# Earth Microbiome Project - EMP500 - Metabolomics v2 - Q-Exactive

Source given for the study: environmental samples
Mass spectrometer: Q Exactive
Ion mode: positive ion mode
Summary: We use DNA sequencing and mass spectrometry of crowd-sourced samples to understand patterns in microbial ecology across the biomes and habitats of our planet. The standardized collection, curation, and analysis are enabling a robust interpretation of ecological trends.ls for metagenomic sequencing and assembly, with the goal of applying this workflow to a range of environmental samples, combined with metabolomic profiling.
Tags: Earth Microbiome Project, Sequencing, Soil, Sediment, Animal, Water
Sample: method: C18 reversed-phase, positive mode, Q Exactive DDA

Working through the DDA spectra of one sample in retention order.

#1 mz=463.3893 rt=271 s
major, 33-100%: 72.081 [C4H10N+]; 427.369 [C28H47N2O+ (loss of 2 H2O)]; 445.379 [C28H49N2O2+ (loss of H2O)]; 463.390 [C28H51N2O3+ (precursor)]
moderate, 8-33%: 410.342 [C28H44NO+ (loss of 2 H2O + NH3)]; 428.352 [C28H46NO2+ (loss of H2O + NH3)]
minor, 0-8%: 89.108 [C4H13N2+]; 94.065 [C6H8N+]; 200.091; 321.256
ID: Likely formula C28H50N2O3 ([M+H]+, ion C28H51N2O3+). Class: Steroids and steroid derivatives.

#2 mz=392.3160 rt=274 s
major, 33-100%: 357.279 [C24H37O2+ (loss of H2O + NH3)]; 374.306 [C24H40NO2+ (loss of H2O)]
moderate, 8-33%: 81.070 [C6H9+]; 95.086 [C7H11+]; 109.101 [C8H13+]; 135.117 [C10H15+]; 147.117 [C11H15+]; 149.133 [C11H17+]; 161.133 [C12H17+]; 392.316 [C24H42NO3+ (precursor)]
ID: The ion is C24H42NO3+. Class: Steroids and steroid derivatives.

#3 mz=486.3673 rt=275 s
major, 33-100%: 95.060 [C5H7N2+]; 112.087 [C5H10N3+]; 468.359 [C29H46N3O2+ (loss of H2O)]; 486.369 [C29H48N3O3+ (precursor)]
moderate, 8-33%: 200.092; 450.347 [C29H44N3O+ (loss of 2 H2O)]
minor, 0-8%: 94.065 [C6H8N+]; 136.062; 243.150 [C15H19N2O+]; 256.157 [C16H20N2O+•]
ID: Likely formula C29H47N3O3 ([M+H]+, ion C29H48N3O3+). Class: Steroids and steroid derivatives.
Ranked candidates for C29H47N3O3 [M+H]+: CC(CCC(=O)NCCc1cnc[nH]1)C1CCC2C3CC(O)C4CC(O)CCC4(C)C3CCC12C (in silico) (0.10) | not listed (0.90)

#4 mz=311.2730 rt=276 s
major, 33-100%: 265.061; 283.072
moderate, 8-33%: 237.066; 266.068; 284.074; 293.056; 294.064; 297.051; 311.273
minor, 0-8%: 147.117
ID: Not annotated.

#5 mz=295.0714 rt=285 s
major, 33-100%: 249.066 [C15H9N2O2+ (loss of CH2O2)]; 281.056 [C15H9N2O4+ (loss of CH2)]; 295.071 [C16H11N2O4+ (precursor)]
moderate, 8-33%: 221.071 [C14H9N2O+ (loss of C2H2O3)]
minor, 0-8%: 193.076 [C13H9N2+ (loss of C3H2O4)]; 267.073
ID: The ion is C16H11N2O4+.

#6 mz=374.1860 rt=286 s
major, 33-100%: 130.065 [C9H8N+]; 257.129 [C15H17N2O2+ (loss of C8H7N)]; 357.159 [C23H21N2O2+ (loss of NH3)]; 357.279
moderate, 8-33%: 229.134 [C14H17N2O+ (loss of C9H7NO)]; 328.121 [C21H16N2O2+•]; 329.166; 331.181 [C22H23N2O+ (loss of HNCO)]; 356.274; 374.188 [C23H24N3O2+ (precursor)]
ID: Formula only (level 4): C23H23N3O2, [M+H]+.

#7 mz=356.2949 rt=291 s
major, 33-100%: 100.076 [C5H10NO+]; 321.258 [C24H33+ (loss of H2O + NH3)]; 339.268 [C24H35O+ (loss of NH3)]; 356.297 [C24H38NO+ (precursor)]
moderate, 8-33%: 135.117 [C10H15+]; 147.117 [C11H15+]; 149.132 [C11H17+]; 159.117 [C12H15+ (loss of C12H23NO)]; 211.149 [C16H19+ (loss of C8H19NO)]; 215.180 [C16H23+ (loss of C8H15NO)]
ID: Likely formula C24H41NO3 ([M+H-2H2O]+, ion C24H38NO+). Class: Steroids and steroid derivatives.
Ranked candidates: CC(CCC(N)=O)C1CCC2C3CC(O)C4CC(O)CCC4(C)C3CCC12C as [M+H-2H2O]+ (in silico) (0.08) | CC(CCC(N)=O)C1CCC2C3C(O)CC4CC(O)CCC4(C)C3CCC12C as [M+H-2H2O]+ (0.04) | CC(CCC(N)=O)C1CCC2C3CC=C4CC(O)CCC4(C)C3CCC12C as [M+H-H2O]+ (0.03) | not listed (0.85)

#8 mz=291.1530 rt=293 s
major, 33-100%: 291.152 [C16H23N2OS+ (precursor)]
moderate, 8-33%: 166.069 [C9H12NS+ (loss of C7H11NO)]; 257.165 [C16H21N2O+ (loss of H2S)]
minor, 0-8%: 83.086 [C6H11+]; 97.065 [C6H9O+ (loss of C10H14N2S)]; 122.096 [C8H12N+ (loss of C8H11NOS)]; 134.096 [C9H12N+ (loss of C7H11NOS)]; 178.068 [C10H12NS+ (loss of C6H11NO)]; 246.131 [C15H20NS+ (loss of CH3NO)]; 258.173 [C16H22N2O+•]
ID: Likely formula C16H22N2OS ([M+H]+, ion C16H23N2OS+).

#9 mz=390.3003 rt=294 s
major, 33-100%: 145.101 [C11H13+]; 309.258 [C23H33+ (loss of CH7NO3)]; 355.263 [C24H35O2+ (loss of H2O + NH3)]
moderate, 8-33%: 147.117 [C11H15+]; 149.133 [C11H17+]; 199.148 [C15H19+ (loss of C9H21NO3)]; 255.149; 337.253 [C24H33O+ (loss of 2 H2O + NH3)]; 373.274 [C24H37O3+ (loss of NH3)]; 390.300 [C24H40NO3+ (precursor)]
ID: The ion is C24H40NO3+. Class: Steroids and steroid derivatives.

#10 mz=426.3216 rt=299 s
major, 33-100%: 355.263 [C24H35O2+ (loss of H9NO3)]
moderate, 8-33%: 94.065; 148.076; 200.092 [C9H14NO4+]; 257.166; 301.156; 337.253 [C24H33O+ (loss of H11NO4)]; 373.274 [C24H37O3+ (loss of 2 H2O + NH3)]
minor, 0-8%: 243.150; 245.164
ID: The ion is C24H44NO5+. Class: Steroids and steroid derivatives.

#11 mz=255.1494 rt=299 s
major, 33-100%: 130.065 [C9H8N+ (loss of C7H11NO)]; 255.149 [C16H19N2O+ (precursor)]
moderate, 8-33%: 138.091 [C8H12NO+ (loss of C8H7N)]
minor, 0-8%: 95.086 [C7H11+ (loss of C9H8N2O)]; 118.065 [C8H8N+ (loss of C8H11NO)]; 134.097 [C9H12N+ (loss of C7H7NO)]; 185.107; 199.123 [C13H15N2+ (loss of C3H4O)]; 227.154 [C15H19N2+ (loss of CO)]
ID: The ion is C16H19N2O+. Class: Indoles and derivatives.

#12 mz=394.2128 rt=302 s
major, 33-100%: 377.186 [C23H25N2O3+ (loss of NH3)]
moderate, 8-33%: 130.065 [C9H8N+]; 162.055 [C9H8NO2+]; 260.128 [C15H18NO3+ (loss of C8H10N2)]; 279.113 [C17H15N2O2+ (loss of C6H13NO)]; 360.159
minor, 0-8%: 142.086 [C7H12NO2+]; 332.165 [C22H22NO2+ (loss of CH6N2O)]; 348.147; 359.176 [C23H23N2O2+ (loss of H2O + NH3)]
ID: Likely formula C23H27N3O3 ([M+H]+, ion C23H28N3O3+).

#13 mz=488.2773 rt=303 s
major, 33-100%: 104.107 [C5H14NO+]; 184.073 [C5H15NO4P+]
moderate, 8-33%: 86.097 [C5H12N+]; 125.000 [C2H6O4P+]; 488.278 [C24H43NO7P+ (precursor)]
minor, 0-8%: 60.081 [C3H10N+]; 470.267 [C24H41NO6P+ (loss of H2O)]
ID: [M+H]+ of LPC 16:4, C24H42NO7P (rule-based lipid annotation).

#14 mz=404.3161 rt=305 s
major, 33-100%: 309.258 [C23H33+ (loss of C2H9NO3)]; 404.317 [C25H42NO3+ (precursor)]
moderate, 8-33%: 114.091 [C6H12NO+]; 145.101 [C11H13+]; 149.133 [C11H17+]; 199.148 [C15H19+]; 337.253 [C24H33O+ (loss of CH9NO2)]; 355.263 [C24H35O2+ (loss of CH7NO)]; 368.295 [C25H38NO+ (loss of 2 H2O)]
minor, 0-8%: 213.163 [C16H21+ (loss of C9H21NO3)]
ID: Likely formula C25H41NO3 ([M+H]+, ion C25H42NO3+). Class: Steroids and steroid derivatives.
Ranked candidates for C25H41NO3 [M+H]+: CNC(=O)CCC(C)C1CCC2C3CCC4CC(O)CCC4(C)C3CC(=O)C12C (in silico) (0.10) | COC(=O)CCC(C)C1CCC2C3CCC4CC(N)CCC4(C)C3CC(=O)C12C (0.04) | not listed (0.86)

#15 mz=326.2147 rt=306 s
major, 33-100%: 67.055 [C5H7+]; 79.054 [C6H7+]; 81.070 [C6H9+]; 93.070 [C7H9+]; 95.086 [C7H11+]; 107.086 [C8H11+]; 115.058 [C6H11S+]; 119.086 [C9H11+]; 127.021 [C6H7OS+ (loss of C12H25NO)]; 309.188 [C18H29O2S+ (loss of NH3)]
ID: Tentative composition C18H32NO2S+.

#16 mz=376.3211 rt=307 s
major, 33-100%: 81.070 [C6H9+]; 95.086 [C7H11+]; 109.101 [C8H13+]; 135.117 [C10H15+]; 149.133 [C11H17+]; 163.148 [C12H19+]; 359.294 [C24H39O2+ (loss of NH3)]; 376.321 [C24H42NO2+ (precursor)]
moderate, 8-33%: 121.101 [C9H13+]; 195.138 [C12H19O2+ (loss of C12H23N)]
ID: The ion is C24H42NO2+. Class: Steroids and steroid derivatives.

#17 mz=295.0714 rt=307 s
major, 33-100%: 249.066 [C15H9N2O2+ (loss of CH2O2)]; 281.056 [C15H9N2O4+ (loss of CH2)]; 295.071 [C16H11N2O4+ (precursor)]
moderate, 8-33%: 221.071 [C14H9N2O+ (loss of C2H2O3)]
minor, 0-8%: 193.076 [C13H9N2+ (loss of C3H2O4)]
ID: The ion is C16H11N2O4+.

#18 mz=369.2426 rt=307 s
major, 33-100%: 145.101 [C11H13+]; 323.237 [C23H31O+ (loss of CH2O2)]; 369.243 [C24H33O3+ (precursor)]
moderate, 8-33%: 95.085 [C7H11+]; 97.065 [C6H9O+]; 109.065 [C7H9O+]; 199.148 [C15H19+ (loss of C9H14O3)]; 209.132 [C16H17+ (loss of C8H16O3)]; 305.227 [C23H29+ (loss of CH2O2 + H2O)]; 351.233 [C24H31O2+ (loss of H2O)]
ID: The ion is C24H33O3+. Class: Steroids and steroid derivatives.

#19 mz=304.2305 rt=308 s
major, 33-100%: 69.070 [C5H9+]; 95.086 [C7H11+]; 97.101 [C7H13+]; 111.117 [C8H15+ (loss of C8H19NO2S)]; 135.117 [C10H15+ (loss of C6H19NO2S)]; 191.179 [C14H23+ (loss of C2H11NO2S)]; 209.190 [C14H25O+ (loss of C2H9NOS)]; 227.201 [C14H27O2+ (loss of C2H7NS)]; 287.204 [C16H31O2S+ (loss of NH3)]
moderate, 8-33%: 83.086 [C6H11+]
ID: The ion is C16H34NO2S+.

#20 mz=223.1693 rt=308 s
major, 33-100%: 81.070 [C6H9+ (loss of C8H14O2)]; 95.086 [C7H11+ (loss of C7H12O2)]; 107.086 [C8H11+ (loss of C6H12O2)]; 109.101 [C8H13+ (loss of C6H10O2)]; 187.148 [C14H19+ (loss of 2 H2O)]; 223.169 [C14H23O2+ (precursor)]
moderate, 8-33%: 67.055 [C5H7+ (loss of C9H16O2)]; 93.070 [C7H9+ (loss of C7H14O2)]; 161.133 [C12H17+ (loss of C2H6O2)]; 163.148 [C12H19+ (loss of C2H4O2)]
ID: Level 3: related to the [M+H-H2O]+ ion of 5-hydroxyculmorin, CC1(C)C(O)CCC2(C)C3C(O)CC2(C)C(O)C31, with -CH2 (-14.0157 Da). Ion formula C14H23O2+. The link is tentative.
